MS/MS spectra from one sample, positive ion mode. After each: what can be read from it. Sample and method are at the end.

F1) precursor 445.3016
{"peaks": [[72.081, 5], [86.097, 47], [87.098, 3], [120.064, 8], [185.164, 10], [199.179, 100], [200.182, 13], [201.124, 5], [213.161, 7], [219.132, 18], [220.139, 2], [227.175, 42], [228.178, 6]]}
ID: C21H41N4O6+; most likely C21H40N4O6 as [M+H]+. No structure assigned. Class: Polypeptides. Confidence 0.99. Elutes at 204 s.
Peaks: m/z 72.081 C4H10N+; m/z 86.097 C5H12N+; m/z 185.164 C10H21N2O+; m/z 199.179 C11H23N2O+; m/z 201.124 C9H17N2O3+; m/z 219.132 C9H19N2O4+; m/z 227.175 C12H23N2O2+

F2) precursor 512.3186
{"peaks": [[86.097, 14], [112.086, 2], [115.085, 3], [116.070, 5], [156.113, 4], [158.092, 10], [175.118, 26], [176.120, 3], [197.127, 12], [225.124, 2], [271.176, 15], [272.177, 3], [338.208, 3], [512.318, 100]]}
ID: C23H42N7O6+; most likely C23H41N7O6 as [M+H]+. No structure assigned. Class: Polypeptides. Confidence 0.87. Elutes at 217 s.
Peaks: m/z 86.097 C5H12N+; m/z 112.086 C5H10N3+; m/z 115.085 C5H11N2O+; m/z 116.070 C5H10NO2+; m/z 156.113 C7H14N3O+; m/z 158.092 C6H12N3O2+; m/z 175.118 C6H15N4O2+; m/z 197.127 C10H17N2O2+; m/z 225.124 C11H17N2O3+; m/z 271.176 C12H23N4O3+; m/z 512.318 precursor

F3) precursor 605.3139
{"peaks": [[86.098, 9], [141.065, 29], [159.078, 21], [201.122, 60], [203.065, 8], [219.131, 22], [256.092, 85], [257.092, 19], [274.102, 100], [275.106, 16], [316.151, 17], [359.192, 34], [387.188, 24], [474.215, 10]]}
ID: C25H45N6O11+; most likely C25H44N6O11 as [M+H]+. No structure assigned. Class: Polypeptides. Confidence 0.96. Elutes at 218 s.
Peaks: m/z 141.065 C6H9N2O2+; m/z 159.078 C9H9N3+•; m/z 201.122 C9H17N2O3+; m/z 203.065 C7H11N2O5+; m/z 256.092 C10H14N3O5+; m/z 257.092 C14H13N2O3+; m/z 274.102 C10H16N3O6+; m/z 474.215 C19H32N5O9+ (C6H13NO2 lost)
Structure candidates for C25H44N6O11 [M+H]+, most likely first: CCC(C)C(NC(=O)C(CC(=O)O)NC(=O)C(CO)NC(=O)C(C)N)C(=O)NC(CO)C(=O)NC(CC(C)C)C(=O)O: 16%; CCC(C)C(NC(=O)C(CO)NC(=O)C(NC(=O)C(CC(=O)O)NC(=O)C(CO)NC(=O)C(C)N)C(C)CC)C(=O)O (in silico): 3%; not listed: 81%

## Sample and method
Source given for the study: food metagenome
Instrument: maXis
Sample: material: Infant_formula_NFS; method: C18 reverse phase UHPLC, ESI positive, Bruker maXis impact HD; food category: food_source_complex; setting: liquid; extract: ethanol-water (9:1)
Dataset: GFOP - Food - Beverage - Data set 1
Keywords: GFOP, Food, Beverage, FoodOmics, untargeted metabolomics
